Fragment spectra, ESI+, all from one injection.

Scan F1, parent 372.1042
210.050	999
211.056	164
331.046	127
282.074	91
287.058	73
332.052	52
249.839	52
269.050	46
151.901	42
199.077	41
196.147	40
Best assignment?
Composition C17H19NNaO7+; not identified further. Another ion of the same compound would help confirm this. (p = 0.90). tR 30 s.
Peak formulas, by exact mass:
282.074 C14H13NNaO4+ (loss of C3H6O3)

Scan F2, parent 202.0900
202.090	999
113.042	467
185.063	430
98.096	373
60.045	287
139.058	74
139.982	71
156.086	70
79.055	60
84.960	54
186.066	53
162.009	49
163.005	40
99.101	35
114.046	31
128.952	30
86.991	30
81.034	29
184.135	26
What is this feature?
Composition C9H16NO2S+; not identified further. Likely class: Carboxylic acids and derivatives. (p = 0.99). tR 89 s.
Peak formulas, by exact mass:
60.045 C2H6NO+
79.055 C6H7+
81.034 C5H5O+
86.991 C3H3OS+
98.096 C6H12N+
113.042 C6H9S+ (loss of C3H7NO2)
139.058 C8H11S+ (loss of CH5NO2)
185.063 C9H13O2S+ (loss of NH3)
202.090 C9H16NO2S+ (precursor)

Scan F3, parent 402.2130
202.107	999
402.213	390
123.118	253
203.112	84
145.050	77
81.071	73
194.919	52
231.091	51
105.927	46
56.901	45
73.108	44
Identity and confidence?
No confident match or formula. tR 92 s.

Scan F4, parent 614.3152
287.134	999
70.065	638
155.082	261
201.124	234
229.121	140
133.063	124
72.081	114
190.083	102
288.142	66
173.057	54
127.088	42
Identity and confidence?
Composition C26H44N7O10+; not identified further. Likely class: Carboxylic acids and derivatives. (p = 0.98). tR 109 s.
Peak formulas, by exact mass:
70.065 C4H8N+
72.081 C4H10N+
133.063 C7H7N3+•
155.082 C7H11N2O2+
173.057 C7H5N6+
201.124 C9H17N2O3+
229.121 C15H17O2+

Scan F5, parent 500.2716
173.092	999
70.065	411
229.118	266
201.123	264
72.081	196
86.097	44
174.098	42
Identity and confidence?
Composition C22H38N5O8+; not identified further. (p = 1.00). tR 117 s.
Peak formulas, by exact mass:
70.065 C4H8N+
72.081 C4H10N+
86.097 C5H12N+
173.092 C7H13N2O3+
201.123 C9H17N2O3+
229.118 C10H17N2O4+

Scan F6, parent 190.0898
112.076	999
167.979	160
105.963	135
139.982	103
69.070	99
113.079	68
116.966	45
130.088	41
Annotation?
C8H16NO2S+; most likely C8H15NO2S as [M+H]+. No structure assigned. (p = 0.90). tR 159 s.
Peak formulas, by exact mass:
69.070 C5H9+
112.076 C6H10NO+ (loss of C2H6OS)

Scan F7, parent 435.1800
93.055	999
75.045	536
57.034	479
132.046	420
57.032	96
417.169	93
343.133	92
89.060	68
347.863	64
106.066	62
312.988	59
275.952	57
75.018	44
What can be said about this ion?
C21H27N2O8+; most likely C21H26N2O8 as [M+H]+. No structure assigned. Likely class: Benzene and substituted derivatives. (p = 0.97). tR 165 s.
Peak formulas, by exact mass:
57.034 C3H5O+
75.045 C3H7O2+
89.060 C4H9O2+
93.055 C3H9O3+
106.066 C7H8N+
Candidates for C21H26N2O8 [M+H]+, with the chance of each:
O=C(Nc1ccc(Cc2ccc(NC(=O)OCC(O)CO)cc2)cc1)OCC(O)CO (in silico), p=0.22
O=C(Nc1ccc(Cc2ccc(NC(=O)OC(CO)CO)cc2)cc1)OC(CO)CO, p=0.08
not listed, p=0.70

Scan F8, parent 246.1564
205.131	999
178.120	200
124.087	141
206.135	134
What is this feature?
No annotation. tR 169 s.

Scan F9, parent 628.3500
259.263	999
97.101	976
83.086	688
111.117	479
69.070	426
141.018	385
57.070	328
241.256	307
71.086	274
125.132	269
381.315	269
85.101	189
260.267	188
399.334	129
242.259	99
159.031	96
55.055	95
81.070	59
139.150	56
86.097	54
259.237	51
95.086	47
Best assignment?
C28H54NO14+; most likely C28H50O14 as [M+NH4]+. No structure assigned. Likely class: Fatty Acyls. (p = 0.97). tR 240 s.
Peak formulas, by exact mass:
55.055 C4H7+
57.070 C4H9+
69.070 C5H9+
71.086 C5H11+
81.070 C6H9+
83.086 C6H11+
85.101 C6H13+
95.086 C7H11+
97.101 C7H13+
111.117 C8H15+
125.132 C9H17+
141.018 C6H5O4+
259.263 C16H35O2+
381.315 C27H41O+

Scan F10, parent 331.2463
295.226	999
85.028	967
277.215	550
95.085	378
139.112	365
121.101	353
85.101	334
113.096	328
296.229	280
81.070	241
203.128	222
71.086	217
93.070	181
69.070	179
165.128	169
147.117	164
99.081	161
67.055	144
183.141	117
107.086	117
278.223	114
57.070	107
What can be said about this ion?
C18H35O5+; most likely C18H34O5 as [M+H]+. No structure assigned. (p = 0.96). tR 240 s.
Peak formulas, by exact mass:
57.070 C4H9+
67.055 C5H7+
69.070 C5H9+
71.086 C5H11+
81.070 C6H9+
85.028 C4H5O2+
85.101 C6H13+
93.070 C7H9+
95.085 C7H11+
99.081 C6H11O+
107.086 C8H11+
113.096 C7H13O+
121.101 C9H13+
139.112 C9H15O+
147.117 C11H15+
165.128 C11H17O+
203.128 C10H19O4+
277.215 C18H29O2+ (loss of 3 H2O)
278.223 C18H30O2+•
295.226 C18H31O3+ (loss of 2 H2O)

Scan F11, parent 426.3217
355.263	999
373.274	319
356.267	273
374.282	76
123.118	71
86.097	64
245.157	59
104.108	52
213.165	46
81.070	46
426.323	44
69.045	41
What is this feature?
Composition C24H44NO5+; not identified further. Likely class: Steroids and steroid derivatives. (p = 1.00). tR 258 s.
Peak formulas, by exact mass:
81.070 C6H9+
355.263 C24H35O2+ (loss of H9NO3)
373.274 C24H37O3+ (loss of 2 H2O + NH3)
426.323 C24H44NO5+ (precursor)

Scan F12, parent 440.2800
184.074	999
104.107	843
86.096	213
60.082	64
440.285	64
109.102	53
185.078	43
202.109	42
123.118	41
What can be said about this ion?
C20H42NO7P, [M+H]+: LPC 12:0 or an isomer (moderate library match). The spectrum gives chain length, not branching or attachment site. Compound class: lysophosphatidylcholine. tR 261 s.
Peak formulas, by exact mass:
86.096 C5H12N+
104.107 C5H14NO+
184.074 C5H15NO4P+

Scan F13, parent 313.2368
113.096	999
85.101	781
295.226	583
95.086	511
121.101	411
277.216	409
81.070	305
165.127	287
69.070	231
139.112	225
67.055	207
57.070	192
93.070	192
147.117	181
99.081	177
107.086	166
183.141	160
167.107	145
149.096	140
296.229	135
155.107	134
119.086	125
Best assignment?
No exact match. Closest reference: FA 18:1;O2 ([M+H-H2O]+ 297.2424), shifted by +15.9949 (+O). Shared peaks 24, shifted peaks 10. That gives C18H33O4+. Suggests an extra oxygen (hydroxylated or oxidized form). The link is tentative. tR 264 s.
Peak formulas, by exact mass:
57.070 C4H9+
67.055 C5H7+
69.070 C5H9+
81.070 C6H9+
85.101 C6H13+
93.070 C7H9+
95.086 C7H11+
99.081 C6H11O+
107.086 C8H11+
113.096 C7H13O+
119.086 C9H11+
121.101 C9H13+
139.112 C9H15O+
147.117 C11H15+
149.096 C10H13O+
165.127 C11H17O+
167.107 C10H15O2+
277.216 C18H29O2+ (loss of 2 H2O)
295.226 C18H31O3+ (loss of H2O)

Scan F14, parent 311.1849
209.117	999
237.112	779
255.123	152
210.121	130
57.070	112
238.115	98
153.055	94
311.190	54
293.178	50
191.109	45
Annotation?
Tentative composition C17H27O5+. (p = 0.83). tR 267 s.
Peak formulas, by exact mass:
57.070 C4H9+
153.055 C8H9O3+
209.117 C12H17O3+
237.112 C13H17O4+ (loss of C4H10O)
255.123 C13H19O5+ (loss of C4H8)

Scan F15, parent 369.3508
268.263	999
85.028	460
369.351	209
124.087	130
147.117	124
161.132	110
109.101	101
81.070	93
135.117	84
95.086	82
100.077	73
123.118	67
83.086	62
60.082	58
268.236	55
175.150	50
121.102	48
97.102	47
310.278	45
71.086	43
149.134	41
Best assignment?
Composition C22H45N2O2+; not identified further. (p = 0.96). tR 285 s.
Peak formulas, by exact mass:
60.082 C3H10N+
71.086 C5H11+
81.070 C6H9+
83.086 C6H11+
85.028 C4H5O2+
95.086 C7H11+
97.102 C7H13+
100.077 C5H10NO+
109.101 C8H13+
135.117 C10H15+
147.117 C11H15+
161.132 C12H17+
268.263 C17H34NO+
369.351 C22H45N2O2+ (precursor)

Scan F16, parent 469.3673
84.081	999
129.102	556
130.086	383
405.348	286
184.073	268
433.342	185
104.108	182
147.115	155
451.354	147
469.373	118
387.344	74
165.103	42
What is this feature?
C26H49N2O5+; most likely C26H48N2O5 as [M+H]+. No structure assigned. Likely class: Carboxylic acids and derivatives. (p = 0.98). tR 299 s.
Peak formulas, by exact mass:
84.081 C5H10N+
104.108 C5H14NO+
129.102 C6H13N2O+
130.086 C6H12NO2+
165.103 C9H13N2O+
184.073 C9H12O4+•
387.344 C23H47O4+ (loss of C3H2N2O)
405.348 C25H45N2O2+ (loss of CH2O2 + H2O)
433.342 C26H45N2O3+ (loss of 2 H2O)
451.354 C26H47N2O4+ (loss of H2O)

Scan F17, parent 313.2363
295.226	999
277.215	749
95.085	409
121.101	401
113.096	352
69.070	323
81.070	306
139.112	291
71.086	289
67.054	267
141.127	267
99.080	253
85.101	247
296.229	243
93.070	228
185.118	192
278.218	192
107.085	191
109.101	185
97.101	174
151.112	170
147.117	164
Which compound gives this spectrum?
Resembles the [M+H-H2O]+ spectrum of FA 18:1;O2 (m/z 297.2424); the precursor differs by +O. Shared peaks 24, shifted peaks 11. That gives C18H33O4+. Suggests an extra oxygen (hydroxylated or oxidized form). Treat the relationship as a lead only. tR 300 s.
Peak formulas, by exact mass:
67.054 C5H7+
69.070 C5H9+
71.086 C5H11+
81.070 C6H9+
85.101 C6H13+
93.070 C7H9+
95.085 C7H11+
97.101 C7H13+
99.080 C6H11O+
107.085 C8H11+
109.101 C8H13+
113.096 C7H13O+
121.101 C9H13+
139.112 C9H15O+
147.117 C11H15+
151.112 C10H15O+
277.215 C18H29O2+ (loss of 2 H2O)
295.226 C18H31O3+ (loss of H2O)

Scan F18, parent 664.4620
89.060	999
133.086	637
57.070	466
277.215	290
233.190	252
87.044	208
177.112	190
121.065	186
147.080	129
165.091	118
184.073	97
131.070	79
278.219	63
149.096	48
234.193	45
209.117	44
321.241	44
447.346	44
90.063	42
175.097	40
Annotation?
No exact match. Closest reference: Nonoxynol-9, CCCCCCCCCc1ccc(OCCOCCOCCOCCOCCOCCOCCOCCOCCO)cc1 ([M+NH4]+ 634.4525), shifted by +30.0106 (+CH2O). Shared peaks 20, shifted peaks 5. That gives C34H62O11 ([M+NH4]+). The link is tentative. tR 312 s.
Peak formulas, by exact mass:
57.070 C4H9+
87.044 C4H7O2+
89.060 C4H9O2+
121.065 C8H9O+
131.070 C6H11O3+
133.086 C6H13O3+
147.080 C10H11O+
149.096 C10H13O+
165.091 C10H13O2+
175.097 C8H15O4+
177.112 C8H17O4+
209.117 C12H17O3+
277.215 C18H29O2+
321.241 C20H33O3+

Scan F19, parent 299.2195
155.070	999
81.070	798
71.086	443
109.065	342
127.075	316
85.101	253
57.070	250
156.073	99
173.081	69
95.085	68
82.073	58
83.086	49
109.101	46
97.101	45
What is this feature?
C17H31O4+; most likely C17H30O4 as [M+H]+. No structure assigned. (p = 0.97). tR 321 s.
Peak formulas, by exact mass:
57.070 C4H9+
71.086 C5H11+
81.070 C6H9+
83.086 C6H11+
85.101 C6H13+
95.085 C7H11+
97.101 C7H13+
109.065 C7H9O+
109.101 C8H13+
127.075 C7H11O2+
155.070 C8H11O3+
173.081 C8H13O4+
Candidates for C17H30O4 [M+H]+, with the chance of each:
2-(7-methyloctoxycarbonyl)cyclohexane-1-carboxylic acid, CC(C)CCCCCCOC(=O)C1CCCCC1C(=O)O (in silico), p=0.07
Mono-isononyl-cyclohexane-1,2-dicarboxylate, CCCCC(C)CCCOC(=O)C1CCCCC1C(=O)O, p=0.05
not listed, p=0.88

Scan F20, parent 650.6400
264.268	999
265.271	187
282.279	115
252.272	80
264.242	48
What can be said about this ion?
[M+H]+ of C42H83NO3. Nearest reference: Cer 18:1;O2/24:0; the fit is partial. Double-bond positions are not determined. (ceramide). tR 434 s.
Peak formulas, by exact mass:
264.268 C18H34N+
282.279 C18H36NO+

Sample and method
Source: Homo sapiens
Instrument: Q Exactive
Preparation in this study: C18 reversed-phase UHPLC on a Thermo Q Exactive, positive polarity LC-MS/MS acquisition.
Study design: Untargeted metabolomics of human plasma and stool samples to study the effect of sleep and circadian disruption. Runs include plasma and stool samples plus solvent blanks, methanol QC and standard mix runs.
Method: C18 RP-UHPLC, positive mode, Q Exactive
Material: blood plasma
Title: ONR HumanStudy
